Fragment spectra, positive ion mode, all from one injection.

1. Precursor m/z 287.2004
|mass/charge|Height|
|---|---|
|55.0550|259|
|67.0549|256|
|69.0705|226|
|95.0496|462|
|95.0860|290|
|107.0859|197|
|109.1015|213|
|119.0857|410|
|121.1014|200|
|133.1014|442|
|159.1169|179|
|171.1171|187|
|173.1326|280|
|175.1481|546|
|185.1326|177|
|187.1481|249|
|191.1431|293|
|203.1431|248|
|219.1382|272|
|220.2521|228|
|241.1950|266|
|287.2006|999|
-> Ion formula C19H27O2+; adduct and structure open. RT = 9.2 min.
Fragment ions: m/z 55.0550 C4H7+; m/z 67.0549 C5H7+; m/z 69.0705 C5H9+; m/z 95.0496 C6H7O+; m/z 95.0860 C7H11+; m/z 107.0859 C8H11+; m/z 109.1015 C8H13+; m/z 119.0857 C9H11+; m/z 121.1014 C9H13+; m/z 133.1014 C10H13+; m/z 159.1169 C12H15+; m/z 171.1171 C13H15+; m/z 173.1326 C13H17+; m/z 175.1481 C13H19+; m/z 185.1326 C14H17+; m/z 187.1481 C14H19+; m/z 191.1431 C13H19O+; m/z 203.1431 C14H19O+; m/z 219.1382 C14H19O2+; m/z 241.1950 C18H25+; m/z 287.2006 precursor
Candidates for C19H28O3 [M+H-H2O]+, with the chance of each: 0.10 CCCCC1=C(C)C(O)(C=CC(C)=CC=O)C(C)(C)CC1=O; 0.90 none of these

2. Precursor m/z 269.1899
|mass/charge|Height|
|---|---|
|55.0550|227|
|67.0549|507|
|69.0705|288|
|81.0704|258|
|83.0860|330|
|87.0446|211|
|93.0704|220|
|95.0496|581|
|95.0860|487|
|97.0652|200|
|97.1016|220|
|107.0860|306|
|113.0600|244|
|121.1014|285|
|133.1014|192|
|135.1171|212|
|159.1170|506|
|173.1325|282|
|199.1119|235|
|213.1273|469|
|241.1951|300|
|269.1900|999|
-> Ion formula C19H25O+; adduct and structure open. RT = 9.3 min.
Fragment ions: m/z 55.0550 C4H7+; m/z 67.0549 C5H7+; m/z 69.0705 C5H9+; m/z 81.0704 C6H9+; m/z 83.0860 C6H11+; m/z 93.0704 C7H9+; m/z 95.0496 C6H7O+; m/z 95.0860 C7H11+; m/z 97.0652 C6H9O+; m/z 97.1016 C7H13+; m/z 107.0860 C8H11+; m/z 121.1014 C9H13+; m/z 133.1014 C10H13+; m/z 135.1171 C10H15+; m/z 159.1170 C12H15+; m/z 173.1325 C13H17+; m/z 199.1119 C14H15O+; m/z 213.1273 C15H17O+; m/z 241.1951 C18H25+; m/z 269.1900 precursor

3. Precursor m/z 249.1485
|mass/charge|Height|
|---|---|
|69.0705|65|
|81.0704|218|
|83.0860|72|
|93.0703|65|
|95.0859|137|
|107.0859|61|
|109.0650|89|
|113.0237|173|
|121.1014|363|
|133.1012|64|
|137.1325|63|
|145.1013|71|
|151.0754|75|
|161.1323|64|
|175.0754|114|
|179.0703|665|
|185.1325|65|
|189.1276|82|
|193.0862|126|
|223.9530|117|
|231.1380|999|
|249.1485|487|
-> Ion C15H21O3+, likely [M+H]+ of C15H20O3; structure open. RT = 9.3 min.
Fragment ions: m/z 69.0705 C5H9+; m/z 81.0704 C6H9+; m/z 83.0860 C6H11+; m/z 93.0703 C7H9+; m/z 95.0859 C7H11+; m/z 107.0859 C8H11+; m/z 109.0650 C7H9O+; m/z 113.0237 C5H5O3+; m/z 121.1014 C9H13+; m/z 133.1012 C10H13+; m/z 137.1325 C10H17+; m/z 145.1013 C11H13+; m/z 151.0754 C9H11O2+; m/z 161.1323 C12H17+; m/z 175.0754 C11H11O2+; m/z 179.0703 C10H11O3+; m/z 185.1325 C14H17+; m/z 189.1276 C13H17O+; m/z 193.0862 C11H13O3+; m/z 231.1380 C15H19O2+; m/z 249.1485 precursor

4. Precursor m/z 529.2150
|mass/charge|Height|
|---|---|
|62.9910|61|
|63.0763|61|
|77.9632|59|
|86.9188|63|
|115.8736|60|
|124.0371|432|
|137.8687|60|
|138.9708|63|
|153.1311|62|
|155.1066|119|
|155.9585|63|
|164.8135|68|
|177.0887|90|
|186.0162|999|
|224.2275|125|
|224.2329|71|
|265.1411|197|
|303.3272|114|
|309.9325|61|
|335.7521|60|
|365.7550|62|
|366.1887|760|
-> Ion C25H34N2NaO9+, likely [M+Na]+ of C25H34N2O9; structure open. Likely class: Benzene and substituted derivatives. This ion alone may not settle the call. RT = 9.3 min.
Fragment ions: m/z 124.0371 C4H7NNaO2+; m/z 155.1066 C9H15O2+; m/z 177.0887 C9H14NaO2+; m/z 186.0162 C8H5NNaO3+; m/z 265.1411 C13H22NaO4+; m/z 366.1887 C17H29NNaO6+

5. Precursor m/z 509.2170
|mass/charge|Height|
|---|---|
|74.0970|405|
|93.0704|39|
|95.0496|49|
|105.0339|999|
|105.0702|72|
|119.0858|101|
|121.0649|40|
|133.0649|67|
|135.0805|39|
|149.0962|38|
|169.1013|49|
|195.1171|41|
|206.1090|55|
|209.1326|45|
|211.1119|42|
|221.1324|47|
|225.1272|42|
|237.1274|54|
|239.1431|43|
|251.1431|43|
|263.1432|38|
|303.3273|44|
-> Ion formula C29H33O8+; adduct and structure open. RT = 9.4 min.
Fragment ions: m/z 95.0496 C6H7O+; m/z 105.0339 C7H5O+; m/z 105.0702 C8H9+; m/z 119.0858 C9H11+; m/z 121.0649 C8H9O+; m/z 133.0649 C9H9O+; m/z 169.1013 C13H13+; m/z 195.1171 C15H15+; m/z 209.1326 C16H17+; m/z 211.1119 C15H15O+; m/z 221.1324 C17H17+; m/z 225.1272 C16H17O+; m/z 237.1274 C17H17O+; m/z 239.1431 C17H19O+; m/z 251.1431 C18H19O+
Candidates, with the chance of each: 0.04 CC(=O)OC12COC1CC1CC13C(=O)C(O)C1=C(C)C(O)CC(O)(C(OC(=O)c4ccccc4)C23)C1(C)C as [M+H-H2O]+; 0.04 10-Deacetylbaccatin III, CC(=O)OC12COC1CC(O)C1(C)C(=O)C(O)C3=C(C)C(O)CC(O)(C(OC(=O)c4ccccc4)C21)C3(C)C as [M+H-2H2O]+; 0.03 CC(=O)OC12COC1CC(O)C1(C)C(=O)C(O)C3=C(C)C=CC(O)(C(OC(=O)c4ccccc4)C21)C3(C)C as [M+H-H2O]+; 0.89 none of these

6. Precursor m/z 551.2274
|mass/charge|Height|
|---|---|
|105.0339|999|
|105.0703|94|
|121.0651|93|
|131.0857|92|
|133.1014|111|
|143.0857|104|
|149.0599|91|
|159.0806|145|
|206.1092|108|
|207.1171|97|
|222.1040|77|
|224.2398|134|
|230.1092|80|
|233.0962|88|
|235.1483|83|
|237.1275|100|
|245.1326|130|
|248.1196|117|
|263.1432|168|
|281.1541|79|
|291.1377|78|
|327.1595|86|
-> Ion formula C31H35O9+; adduct and structure open. RT = 9.4 min.
Fragment ions: m/z 105.0339 C7H5O+; m/z 105.0703 C8H9+; m/z 121.0651 C8H9O+; m/z 131.0857 C10H11+; m/z 133.1014 C10H13+; m/z 143.0857 C11H11+; m/z 149.0599 C9H9O2+; m/z 159.0806 C11H11O+; m/z 206.1092 C16H14+•; m/z 207.1171 C16H15+; m/z 233.0962 C17H13O+; m/z 235.1483 C18H19+; m/z 237.1275 C17H17O+; m/z 245.1326 C19H17+; m/z 248.1196 C18H16O+•; m/z 263.1432 C19H19O+; m/z 281.1541 C19H21O2+; m/z 291.1377 C20H19O2+; m/z 327.1595 C20H23O4+
Candidates, with the chance of each: 0.30 Baccatin III, CC(=O)OC1C(=O)C2(C)C(O)CC3OCC3(OC(C)=O)C2C(OC(=O)c2ccccc2)C2(O)CC(O)C(C)=C1C2(C)C as [M+H-2H2O]+; 0.07 CC(=O)OC1C(=O)C2(C)C=CC3OCC3(OC(C)=O)C2C(OC(=O)c2ccccc2)C2(O)CC(O)C(C)=C1C2(C)C as [M+H-H2O]+; 0.63 none of these

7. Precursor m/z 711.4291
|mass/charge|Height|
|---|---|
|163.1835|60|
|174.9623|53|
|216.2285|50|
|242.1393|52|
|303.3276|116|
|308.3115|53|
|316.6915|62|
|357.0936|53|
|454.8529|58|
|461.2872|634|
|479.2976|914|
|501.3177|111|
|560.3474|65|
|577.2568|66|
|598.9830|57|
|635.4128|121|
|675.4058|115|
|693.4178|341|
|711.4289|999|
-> Ion C36H64NaO12+, likely [M+Na]+ of C36H64O12; structure open. Likely class: Fatty Acyls. RT = 9.5 min.
Fragment ions: m/z 461.2872 C25H42NaO6+; m/z 479.2976 C25H44NaO7+; m/z 635.4128 C34H60NaO9+; m/z 693.4178 C36H62NaO11+; m/z 711.4289 precursor
Candidates for C36H64O12 [M+Na]+, with the chance of each: 0.09 COC(C(C)C(=O)O)C(C)C1OC2(CCC(C)(C3CCC(C(C)O)(C4OC(C(O)C(C)CC(C)C(O)CO)CC4C)O3)O2)CC(O)C1C; 0.07 CCC1(C2OC(C(O)C(C)CC(C)C(O)CO)CC2CO)CCC(C2(C)CCC3(CC(O)C(C)C(C(C)C(OC)C(C)C(=O)O)O3)O2)O1; 0.84 none of these

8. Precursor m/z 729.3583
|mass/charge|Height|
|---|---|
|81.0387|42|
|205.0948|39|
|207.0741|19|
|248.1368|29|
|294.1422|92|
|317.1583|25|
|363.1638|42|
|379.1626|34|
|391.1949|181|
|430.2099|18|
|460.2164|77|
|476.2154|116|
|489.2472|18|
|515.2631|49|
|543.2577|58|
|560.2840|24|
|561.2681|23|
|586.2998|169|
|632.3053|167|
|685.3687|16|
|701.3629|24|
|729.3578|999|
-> Ion C37H50N6NaO8+, likely [M+Na]+ of C37H50N6O8; structure open. Likely class: Peptidomimetics. RT = 9.5 min.
Fragment ions: m/z 205.0948 C9H14N2NaO2+; m/z 207.0741 C8H12N2NaO3+; m/z 248.1368 C11H19N3NaO2+; m/z 294.1422 C12H21N3NaO4+; m/z 460.2164 C20H31N5NaO6+; m/z 560.2840 C29H39N5NaO5+; m/z 586.2998 C31H41N5NaO5+; m/z 632.3053 C32H43N5NaO7+; m/z 685.3687 C36H50N6NaO6+; m/z 701.3629 C36H50N6NaO7+; m/z 729.3578 precursor
Candidates for C37H50N6O8 [M+Na]+, with the chance of each: 0.17 CCCC=CC=CC(=O)NC(Cc1ccccc1)C(=O)NC1COC(=O)C2CCCN2C(=O)C(C)NC(=O)C(C)N(C)C(=O)C2CCCN2C1=O (in silico); 0.83 none of these

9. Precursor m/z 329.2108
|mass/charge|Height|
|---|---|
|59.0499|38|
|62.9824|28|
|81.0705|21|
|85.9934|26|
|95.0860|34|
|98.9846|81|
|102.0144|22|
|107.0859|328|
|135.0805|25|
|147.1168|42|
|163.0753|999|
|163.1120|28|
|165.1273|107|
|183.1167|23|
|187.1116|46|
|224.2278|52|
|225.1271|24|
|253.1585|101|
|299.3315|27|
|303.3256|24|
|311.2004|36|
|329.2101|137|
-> Ion formula C21H29O3+; adduct and structure open. RT = 9.6 min.
Fragment ions: m/z 107.0859 C8H11+; m/z 147.1168 C11H15+; m/z 163.0753 C10H11O2+; m/z 165.1273 C11H17O+; m/z 187.1116 C13H15O+; m/z 253.1585 C18H21O+; m/z 329.2101 precursor

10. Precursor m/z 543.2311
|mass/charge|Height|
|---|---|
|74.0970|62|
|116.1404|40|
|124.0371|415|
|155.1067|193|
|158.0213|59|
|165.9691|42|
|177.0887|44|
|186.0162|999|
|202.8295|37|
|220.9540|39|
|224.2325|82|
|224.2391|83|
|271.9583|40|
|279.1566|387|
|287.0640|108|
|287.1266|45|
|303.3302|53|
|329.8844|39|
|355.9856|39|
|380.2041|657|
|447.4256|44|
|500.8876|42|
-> Antimycin A3, CCCCC1C(=O)OC(C)C(NC(=O)c2cccc(NC=O)c2O)C(=O)OC(C)C1OC(=O)CC(C)C or a close isomer (C26H36N2O9, [M+Na]+). Likely class: Benzene and substituted derivatives. RT = 9.6 min.
Fragment ions: m/z 74.0970 C4H12N+; m/z 124.0371 C4H7NNaO2+; m/z 155.1067 C9H15O2+; m/z 158.0213 C7H5NNaO2+; m/z 177.0887 C9H14NaO2+; m/z 186.0162 C8H5NNaO3+; m/z 279.1566 C14H24NaO4+; m/z 287.0640 C12H12N2NaO5+; m/z 287.1266 C15H20NaO4+; m/z 380.2041 C18H31NNaO6+
Candidates for C26H36N2O9 [M+Na]+, with the chance of each: 0.37 Antimycin A3, CCCCC1C(=O)OC(C)C(NC(=O)c2cccc(NC=O)c2O)C(=O)OC(C)C1OC(=O)CC(C)C; 0.06 Antimycin A3a 2'R-epimer, CCCCC1C(=O)OC(C)C(NC(=O)c2cccc(NC=O)c2O)C(=O)OC(C)C1OC(=O)C(C)CC; 0.06 CCCCOC1C(C)OC(=O)C(NC(=O)c2cccc(NC=O)c2O)C(C)OC(=O)C1CCC1COC1; 0.04 CCCCC1C(=O)OC(C)C(NC(=O)c2ccc(NC=O)c(O)c2)C(=O)OC(C)C1OC(=O)C(C)(C)C; 0.47 none of these

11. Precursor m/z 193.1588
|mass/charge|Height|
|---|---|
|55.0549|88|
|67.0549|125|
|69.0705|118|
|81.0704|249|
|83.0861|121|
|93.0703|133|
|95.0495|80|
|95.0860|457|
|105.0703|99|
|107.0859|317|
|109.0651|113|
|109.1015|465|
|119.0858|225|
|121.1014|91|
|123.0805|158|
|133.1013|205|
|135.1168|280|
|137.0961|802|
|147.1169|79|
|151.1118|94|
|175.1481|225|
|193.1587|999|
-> Ion C13H21O+, likely [M+H]+ of C13H20O; structure open. RT = 9.8 min.
Fragment ions: m/z 55.0549 C4H7+; m/z 67.0549 C5H7+; m/z 69.0705 C5H9+; m/z 81.0704 C6H9+; m/z 83.0861 C6H11+; m/z 93.0703 C7H9+; m/z 95.0495 C6H7O+; m/z 95.0860 C7H11+; m/z 105.0703 C8H9+; m/z 107.0859 C8H11+; m/z 109.0651 C7H9O+; m/z 109.1015 C8H13+; m/z 119.0858 C9H11+; m/z 121.1014 C9H13+; m/z 123.0805 C8H11O+; m/z 133.1013 C10H13+; m/z 135.1168 C10H15+; m/z 137.0961 C9H13O+; m/z 147.1169 C11H15+; m/z 151.1118 C10H15O+; m/z 175.1481 C13H19+; m/z 193.1587 precursor
Candidates for C13H20O [M+H]+, with the chance of each: 0.29 beta-ionone, CC(=O)C=CC1=C(C)CCCC1(C)C; 0.04 2-methyl-3-(2,6,6-trimethylcyclohex-2-en-1-yl)prop-2-enal, CC(C=O)=CC1C(C)=CCCC1(C)C; 0.04 3a,6-dimethyl-6a-propan-2-yl-3,4-dihydro-1H-pentalen-2-one, CC1=CCC2(C)CC(=O)CC12C(C)C; 0.03 CC(C)=C1CCC2(C)CC(=O)CC12C; 0.60 none of these

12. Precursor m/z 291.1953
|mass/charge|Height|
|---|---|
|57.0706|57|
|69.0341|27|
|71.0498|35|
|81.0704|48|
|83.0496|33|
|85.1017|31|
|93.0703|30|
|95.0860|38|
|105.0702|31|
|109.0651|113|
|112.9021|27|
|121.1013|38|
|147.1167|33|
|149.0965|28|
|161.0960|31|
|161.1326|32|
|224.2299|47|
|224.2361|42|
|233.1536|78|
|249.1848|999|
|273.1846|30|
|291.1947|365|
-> Ion formula C18H27O3+; adduct and structure open. RT = 9.8 min.
Fragment ions: m/z 57.0706 C4H9+; m/z 81.0704 C6H9+; m/z 109.0651 C7H9O+; m/z 233.1536 C15H21O2+; m/z 249.1848 C16H25O2+; m/z 291.1947 precursor

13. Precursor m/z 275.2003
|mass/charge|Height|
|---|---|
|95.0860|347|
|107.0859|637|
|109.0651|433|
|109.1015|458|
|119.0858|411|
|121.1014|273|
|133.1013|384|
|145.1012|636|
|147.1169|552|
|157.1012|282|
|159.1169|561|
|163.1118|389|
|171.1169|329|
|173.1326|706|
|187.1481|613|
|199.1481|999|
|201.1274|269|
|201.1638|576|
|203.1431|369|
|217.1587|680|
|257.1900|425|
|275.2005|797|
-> Ion formula C18H27O2+; adduct and structure open. RT = 9.8 min.
Fragment ions: m/z 95.0860 C7H11+; m/z 107.0859 C8H11+; m/z 109.0651 C7H9O+; m/z 109.1015 C8H13+; m/z 119.0858 C9H11+; m/z 121.1014 C9H13+; m/z 133.1013 C10H13+; m/z 145.1012 C11H13+; m/z 147.1169 C11H15+; m/z 157.1012 C12H13+; m/z 159.1169 C12H15+; m/z 163.1118 C11H15O+; m/z 171.1169 C13H15+; m/z 173.1326 C13H17+; m/z 187.1481 C14H19+; m/z 199.1481 C15H19+; m/z 201.1274 C14H17O+; m/z 201.1638 C15H21+; m/z 203.1431 C14H19O+; m/z 217.1587 C15H21O+; m/z 257.1900 C18H25O+; m/z 275.2005 precursor

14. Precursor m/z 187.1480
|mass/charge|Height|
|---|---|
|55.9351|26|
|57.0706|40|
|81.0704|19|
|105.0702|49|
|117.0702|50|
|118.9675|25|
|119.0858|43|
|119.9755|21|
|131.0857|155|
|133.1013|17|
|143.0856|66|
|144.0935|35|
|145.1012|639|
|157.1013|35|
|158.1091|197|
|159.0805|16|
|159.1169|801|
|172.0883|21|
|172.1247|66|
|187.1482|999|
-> Ion formula C14H19+; adduct and structure open. RT = 9.8 min.
Fragment ions: m/z 57.0706 C4H9+; m/z 105.0702 C8H9+; m/z 117.0702 C9H9+; m/z 119.0858 C9H11+; m/z 131.0857 C10H11+; m/z 143.0856 C11H11+; m/z 145.1012 C11H13+; m/z 157.1013 C12H13+; m/z 158.1091 C12H14+•; m/z 159.1169 C12H15+; m/z 187.1482 precursor

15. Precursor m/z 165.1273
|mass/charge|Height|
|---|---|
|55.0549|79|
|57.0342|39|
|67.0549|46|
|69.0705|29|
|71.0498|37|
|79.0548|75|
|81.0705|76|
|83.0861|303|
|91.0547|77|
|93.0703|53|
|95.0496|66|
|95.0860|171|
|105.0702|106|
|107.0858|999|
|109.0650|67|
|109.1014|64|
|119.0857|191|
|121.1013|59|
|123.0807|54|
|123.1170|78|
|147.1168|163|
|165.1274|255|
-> Ion formula C11H17O+; adduct and structure open. RT = 9.8 min.
Fragment ions: m/z 55.0549 C4H7+; m/z 67.0549 C5H7+; m/z 79.0548 C6H7+; m/z 81.0705 C6H9+; m/z 83.0861 C6H11+; m/z 91.0547 C7H7+; m/z 93.0703 C7H9+; m/z 95.0496 C6H7O+; m/z 95.0860 C7H11+; m/z 105.0702 C8H9+; m/z 107.0858 C8H11+; m/z 109.0650 C7H9O+; m/z 109.1014 C8H13+; m/z 119.0857 C9H11+; m/z 121.1013 C9H13+; m/z 123.0807 C8H11O+; m/z 123.1170 C9H15+; m/z 147.1168 C11H15+; m/z 165.1274 precursor

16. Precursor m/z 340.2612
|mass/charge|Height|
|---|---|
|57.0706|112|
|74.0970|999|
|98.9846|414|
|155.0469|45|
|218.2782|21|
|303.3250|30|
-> Unassigned. RT = 9.8 min

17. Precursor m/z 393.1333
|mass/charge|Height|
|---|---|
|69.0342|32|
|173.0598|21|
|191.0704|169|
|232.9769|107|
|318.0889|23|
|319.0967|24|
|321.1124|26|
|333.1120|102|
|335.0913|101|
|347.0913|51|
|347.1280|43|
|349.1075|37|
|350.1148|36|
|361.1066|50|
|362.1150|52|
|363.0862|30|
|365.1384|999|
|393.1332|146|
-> Ion formula C23H21O6+; adduct and structure open. Likely class: Isoflavonoids. RT = 9.8 min.
Fragment ions: m/z 191.0704 C11H11O3+; m/z 333.1120 C21H17O4+; m/z 335.0913 C20H15O5+; m/z 347.0913 C21H15O5+; m/z 347.1280 C22H19O4+; m/z 361.1066 C22H17O5+; m/z 365.1384 C22H21O5+; m/z 393.1332 precursor

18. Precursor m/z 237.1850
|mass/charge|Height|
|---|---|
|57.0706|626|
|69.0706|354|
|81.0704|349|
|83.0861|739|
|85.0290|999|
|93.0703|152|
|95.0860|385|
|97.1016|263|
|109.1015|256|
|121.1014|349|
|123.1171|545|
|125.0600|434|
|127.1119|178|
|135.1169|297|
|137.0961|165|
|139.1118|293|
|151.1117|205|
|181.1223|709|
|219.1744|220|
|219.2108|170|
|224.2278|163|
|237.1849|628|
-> Ion C15H25O2+, likely [M+H]+ of C15H24O2; structure open. RT = 9.9 min.
Fragment ions: m/z 57.0706 C4H9+; m/z 69.0706 C5H9+; m/z 81.0704 C6H9+; m/z 83.0861 C6H11+; m/z 85.0290 C4H5O2+; m/z 93.0703 C7H9+; m/z 95.0860 C7H11+; m/z 97.1016 C7H13+; m/z 109.1015 C8H13+; m/z 121.1014 C9H13+; m/z 123.1171 C9H15+; m/z 125.0600 C7H9O2+; m/z 127.1119 C8H15O+; m/z 135.1169 C10H15+; m/z 137.0961 C9H13O+; m/z 139.1118 C9H15O+; m/z 151.1117 C10H15O+; m/z 181.1223 C11H17O2+; m/z 219.1744 C15H23O+; m/z 237.1849 precursor

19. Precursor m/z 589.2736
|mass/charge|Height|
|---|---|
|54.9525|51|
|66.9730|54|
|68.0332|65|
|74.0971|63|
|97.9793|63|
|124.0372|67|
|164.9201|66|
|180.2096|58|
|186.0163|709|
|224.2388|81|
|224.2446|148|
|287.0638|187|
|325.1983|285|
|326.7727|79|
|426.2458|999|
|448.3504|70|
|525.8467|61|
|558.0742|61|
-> Ion formula C28H42N2NaO10+; adduct and structure open. This ion alone may not settle the call. RT = 9.9 min.
Fragment ions: m/z 74.0971 C4H12N+; m/z 124.0372 C4H7NNaO2+; m/z 186.0163 C8H5NNaO3+; m/z 287.0638 C12H12N2NaO5+; m/z 426.2458 C20H37NNaO7+

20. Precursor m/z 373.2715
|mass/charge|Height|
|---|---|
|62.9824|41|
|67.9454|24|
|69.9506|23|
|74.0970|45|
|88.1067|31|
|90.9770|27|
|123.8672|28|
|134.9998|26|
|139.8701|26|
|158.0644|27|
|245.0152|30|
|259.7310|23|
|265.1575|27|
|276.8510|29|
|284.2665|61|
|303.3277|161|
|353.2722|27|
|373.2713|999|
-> Not annotated. RT = 10.1 min

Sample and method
Mass spectrometer: Q Exactive HF
Preparation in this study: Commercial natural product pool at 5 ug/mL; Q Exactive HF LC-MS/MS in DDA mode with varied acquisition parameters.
This injection: method: DDA, MS2 resolution 60K; material: commercial natural products pool; dose: 5 ug/mL
Dataset: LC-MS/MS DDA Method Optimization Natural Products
Tags: Natural compounds, Parameters, DDA
Accession: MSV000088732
